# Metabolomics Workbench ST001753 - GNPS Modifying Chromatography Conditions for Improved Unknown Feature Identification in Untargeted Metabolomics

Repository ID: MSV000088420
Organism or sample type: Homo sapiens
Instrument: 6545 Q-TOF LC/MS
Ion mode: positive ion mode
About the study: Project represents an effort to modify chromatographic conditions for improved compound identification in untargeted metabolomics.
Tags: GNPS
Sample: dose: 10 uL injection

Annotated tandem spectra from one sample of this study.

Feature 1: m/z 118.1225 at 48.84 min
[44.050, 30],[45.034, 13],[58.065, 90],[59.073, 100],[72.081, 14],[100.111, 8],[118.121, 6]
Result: Ion formula C6H16NO+; adduct and structure open. Likely class: Organonitrogen compounds.
Peak formulas, by exact mass: 44.050: C2H6N+; 45.034: C2H5O+; 58.065: C3H8N+; 72.081: C4H10N+; 100.111: C6H14N+

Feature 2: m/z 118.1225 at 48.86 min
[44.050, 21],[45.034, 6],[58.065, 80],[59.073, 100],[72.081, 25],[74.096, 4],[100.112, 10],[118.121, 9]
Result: Ion formula C6H16NO+; adduct and structure open. Likely class: Organonitrogen compounds.
Peak formulas, by exact mass: 44.050: C2H6N+; 45.034: C2H5O+; 58.065: C3H8N+; 72.081: C4H10N+; 74.096: C4H12N+; 100.112: C6H14N+; 118.121: C6H16NO+ precursor

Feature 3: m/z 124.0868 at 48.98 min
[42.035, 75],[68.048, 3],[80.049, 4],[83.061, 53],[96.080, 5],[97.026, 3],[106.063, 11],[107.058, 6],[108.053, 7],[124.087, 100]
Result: Ion formula C6H10N3+; adduct and structure open.
Peak formulas, by exact mass: 42.035: C2H4N+; 80.049: C5H6N+; 83.061: C4H7N2+; 124.087: C6H10N3+ precursor

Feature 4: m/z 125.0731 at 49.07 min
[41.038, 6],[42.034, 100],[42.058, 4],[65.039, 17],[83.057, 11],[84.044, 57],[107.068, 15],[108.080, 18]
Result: Ion formula C6H9N2O+; adduct and structure open.
Peak formulas, by exact mass: 41.038: C3H5+; 42.034: C2H4N+; 65.039: C5H5+; 84.044: C4H6NO+

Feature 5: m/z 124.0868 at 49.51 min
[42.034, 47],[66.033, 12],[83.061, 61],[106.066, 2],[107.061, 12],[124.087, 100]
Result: Ion formula C6H10N3+; adduct and structure open.
Peak formulas, by exact mass: 42.034: C2H4N+; 66.033: C4H4N+; 83.061: C4H7N2+; 107.061: C6H7N2+; 124.087: C6H10N3+ precursor

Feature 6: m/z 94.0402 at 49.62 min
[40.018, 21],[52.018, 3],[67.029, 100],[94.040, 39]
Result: C4H4N3+; most likely C4H3N3 as [M+H]+. No structure assigned.
Peak formulas, by exact mass: 40.018: C2H2N+; 67.029: C3H3N2+; 94.040: C4H4N3+ precursor
Structure candidates for C4H3N3 [M+H]+, most likely first: 1H-imidazole-5-carbonitrile, N#Cc1cnc[nH]1: 8%; 2-(aminomethylidene)propanedinitrile, N#CC(C#N)=CN: 7%; not listed: 85%

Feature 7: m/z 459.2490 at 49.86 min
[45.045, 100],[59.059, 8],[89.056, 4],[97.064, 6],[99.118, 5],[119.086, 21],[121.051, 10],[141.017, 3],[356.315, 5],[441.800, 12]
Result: No annotation.

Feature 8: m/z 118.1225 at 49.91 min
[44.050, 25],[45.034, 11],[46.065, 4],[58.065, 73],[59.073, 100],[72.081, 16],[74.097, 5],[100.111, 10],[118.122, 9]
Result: Ion formula C6H16NO+; adduct and structure open. Likely class: Organonitrogen compounds.
Peak formulas, by exact mass: 44.050: C2H6N+; 45.034: C2H5O+; 46.065: C2H8N+; 58.065: C3H8N+; 72.081: C4H10N+; 100.111: C6H14N+; 118.122: C6H16NO+ precursor

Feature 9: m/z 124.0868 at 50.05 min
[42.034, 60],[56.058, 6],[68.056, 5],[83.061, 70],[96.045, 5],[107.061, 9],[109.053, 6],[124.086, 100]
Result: Ion formula C6H10N3+; adduct and structure open.
Peak formulas, by exact mass: 42.034: C2H4N+; 83.061: C4H7N2+; 124.086: C6H10N3+ precursor

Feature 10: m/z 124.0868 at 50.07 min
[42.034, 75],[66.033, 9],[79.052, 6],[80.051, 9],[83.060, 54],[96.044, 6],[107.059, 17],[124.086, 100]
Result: Ion formula C6H10N3+; adduct and structure open.
Peak formulas, by exact mass: 42.034: C2H4N+; 66.033: C4H4N+; 83.060: C4H7N2+; 107.059: C6H7N2+; 124.086: C6H10N3+ precursor

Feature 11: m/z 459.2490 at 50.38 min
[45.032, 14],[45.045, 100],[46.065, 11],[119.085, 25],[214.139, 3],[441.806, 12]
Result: Unknown.

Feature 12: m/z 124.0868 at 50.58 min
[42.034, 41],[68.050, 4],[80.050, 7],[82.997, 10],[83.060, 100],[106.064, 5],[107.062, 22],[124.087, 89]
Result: Ion formula C6H10N3+; adduct and structure open.
Peak formulas, by exact mass: 42.034: C2H4N+; 68.050: C4H6N+; 80.050: C5H6N+; 83.060: C4H7N2+; 124.087: C6H10N3+ precursor

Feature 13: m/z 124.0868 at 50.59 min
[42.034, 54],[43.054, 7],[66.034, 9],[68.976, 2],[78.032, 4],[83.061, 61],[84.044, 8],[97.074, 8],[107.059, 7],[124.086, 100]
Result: Ion formula C6H10N3+; adduct and structure open.
Peak formulas, by exact mass: 42.034: C2H4N+; 43.054: C3H7+; 66.034: C4H4N+; 83.061: C4H7N2+; 107.059: C6H7N2+; 124.086: C6H10N3+ precursor

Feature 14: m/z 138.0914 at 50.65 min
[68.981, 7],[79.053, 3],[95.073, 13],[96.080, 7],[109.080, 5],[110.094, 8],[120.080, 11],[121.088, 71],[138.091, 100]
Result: Ion formula C8H12NO+; adduct and structure open.
Peak formulas, by exact mass: 96.080: C6H10N+; 120.080: C8H10N+; 121.088: C8H11N+•; 138.091: C8H12NO+ precursor
Structure candidates, most likely first: 2,4,6-Trimethylpyridine 1-oxide, Cc1cc(C)[n+]([O-])c(C)c1 as [M+H]+: 8%; 1-hydroxy-2,4,5-trimethylpyridin-1-ium, Cc1cc(C)[n+](O)cc1C as [M]+: 4%; 1-hydroxy-2,3,6-trimethylpyridin-1-ium, Cc1ccc(C)[n+](O)c1C as [M]+: 4%; not listed: 84%

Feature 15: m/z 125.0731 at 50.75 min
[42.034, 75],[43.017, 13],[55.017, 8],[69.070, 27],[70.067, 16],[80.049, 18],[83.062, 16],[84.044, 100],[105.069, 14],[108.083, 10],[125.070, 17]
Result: Ion formula C6H9N2O+; adduct and structure open.
Peak formulas, by exact mass: 42.034: C2H4N+; 43.017: C2H3O+; 55.017: C3H3O+; 69.070: C5H9+; 80.049: C5H6N+; 84.044: C4H6NO+; 125.070: C6H9N2O+ precursor

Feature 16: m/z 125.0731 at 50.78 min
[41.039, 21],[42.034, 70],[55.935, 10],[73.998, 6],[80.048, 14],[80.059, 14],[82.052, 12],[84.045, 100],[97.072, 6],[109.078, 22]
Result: Ion formula C6H9N2O+; adduct and structure open.
Peak formulas, by exact mass: 41.039: C3H5+; 42.034: C2H4N+; 84.045: C4H6NO+

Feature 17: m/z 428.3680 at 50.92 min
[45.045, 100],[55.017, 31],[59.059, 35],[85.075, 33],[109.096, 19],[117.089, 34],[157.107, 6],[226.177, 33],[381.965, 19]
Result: No confident match or formula.

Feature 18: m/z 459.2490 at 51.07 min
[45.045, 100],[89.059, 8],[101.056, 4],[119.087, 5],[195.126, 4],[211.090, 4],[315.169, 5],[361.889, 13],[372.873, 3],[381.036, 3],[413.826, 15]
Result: No confident match or formula.

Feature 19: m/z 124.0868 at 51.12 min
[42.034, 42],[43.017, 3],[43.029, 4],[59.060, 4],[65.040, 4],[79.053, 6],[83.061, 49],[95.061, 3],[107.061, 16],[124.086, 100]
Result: Ion formula C6H10N3+; adduct and structure open.
Peak formulas, by exact mass: 42.034: C2H4N+; 59.060: C2H7N2+; 83.061: C4H7N2+; 95.061: C5H7N2+; 107.061: C6H7N2+; 124.086: C6H10N3+ precursor

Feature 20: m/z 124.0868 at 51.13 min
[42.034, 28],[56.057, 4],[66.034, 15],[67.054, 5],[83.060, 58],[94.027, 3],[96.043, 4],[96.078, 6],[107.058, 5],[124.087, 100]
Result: Ion formula C6H10N3+; adduct and structure open.
Peak formulas, by exact mass: 42.034: C2H4N+; 66.034: C4H4N+; 67.054: C5H7+; 83.060: C4H7N2+; 124.087: C6H10N3+ precursor

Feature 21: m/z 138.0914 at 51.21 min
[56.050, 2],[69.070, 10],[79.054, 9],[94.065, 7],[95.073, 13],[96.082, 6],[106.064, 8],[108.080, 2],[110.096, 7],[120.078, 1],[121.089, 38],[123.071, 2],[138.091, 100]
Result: C8H12NO+; most likely C8H11NO as [M+H]+. No structure assigned.
Peak formulas, by exact mass: 56.050: C3H6N+; 69.070: C5H9+; 79.054: C6H7+; 94.065: C6H8N+; 108.080: C7H10N+; 110.096: C7H12N+; 121.089: C8H11N+•; 138.091: C8H12NO+ precursor
Structure candidates, most likely first: 2,4,6-Trimethylpyridine 1-oxide, Cc1cc(C)[n+]([O-])c(C)c1 as [M+H]+: 25%; 1-hydroxy-2,4,5-trimethylpyridin-1-ium, Cc1cc(C)[n+](O)cc1C as [M]+: 13%; 1-hydroxy-2,3,6-trimethylpyridin-1-ium, Cc1ccc(C)[n+](O)c1C as [M]+: 9%; 1-hydroxy-2,3,4-trimethylpyridin-1-ium, Cc1cc[n+](O)c(C)c1C as [M]+: 7%; 2,3,5-trimethyl-1-oxidopyridin-1-ium, Cc1cc(C)c(C)[n+]([O-])c1 as [M+H]+: 4%; not listed: 42%

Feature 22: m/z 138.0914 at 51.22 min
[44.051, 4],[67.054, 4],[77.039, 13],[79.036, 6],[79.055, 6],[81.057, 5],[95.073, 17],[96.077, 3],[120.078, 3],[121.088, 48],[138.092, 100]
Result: C8H12NO+; most likely C8H11NO as [M+H]+. No structure assigned.
Peak formulas, by exact mass: 67.054: C5H7+; 77.039: C6H5+; 79.055: C6H7+; 121.088: C8H11N+•; 138.092: C8H12NO+ precursor
Structure candidates, most likely first: 2,4,6-Trimethylpyridine 1-oxide, Cc1cc(C)[n+]([O-])c(C)c1 as [M+H]+: 25%; 1-hydroxy-2,4,5-trimethylpyridin-1-ium, Cc1cc(C)[n+](O)cc1C as [M]+: 13%; 1-hydroxy-2,3,6-trimethylpyridin-1-ium, Cc1ccc(C)[n+](O)c1C as [M]+: 9%; 1-hydroxy-2,3,4-trimethylpyridin-1-ium, Cc1cc[n+](O)c(C)c1C as [M]+: 7%; 2,3,5-trimethyl-1-oxidopyridin-1-ium, Cc1cc(C)c(C)[n+]([O-])c1 as [M+H]+: 4%; not listed: 42%

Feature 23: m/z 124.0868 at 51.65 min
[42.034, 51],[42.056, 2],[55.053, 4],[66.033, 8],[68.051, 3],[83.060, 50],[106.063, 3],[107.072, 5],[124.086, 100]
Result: Ion formula C6H10N3+; adduct and structure open.
Peak formulas, by exact mass: 42.034: C2H4N+; 55.053: C4H7+; 66.033: C4H4N+; 83.060: C4H7N2+; 124.086: C6H10N3+ precursor

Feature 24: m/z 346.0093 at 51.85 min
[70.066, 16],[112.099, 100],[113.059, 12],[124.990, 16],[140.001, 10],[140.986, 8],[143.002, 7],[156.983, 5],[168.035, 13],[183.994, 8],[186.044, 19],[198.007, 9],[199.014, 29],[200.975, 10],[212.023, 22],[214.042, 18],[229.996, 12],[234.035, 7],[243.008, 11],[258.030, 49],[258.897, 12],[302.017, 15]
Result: No confident match or formula.

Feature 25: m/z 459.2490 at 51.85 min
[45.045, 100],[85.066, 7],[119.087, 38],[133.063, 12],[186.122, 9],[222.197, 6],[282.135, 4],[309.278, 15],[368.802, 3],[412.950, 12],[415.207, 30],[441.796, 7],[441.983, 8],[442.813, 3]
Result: Unassigned.
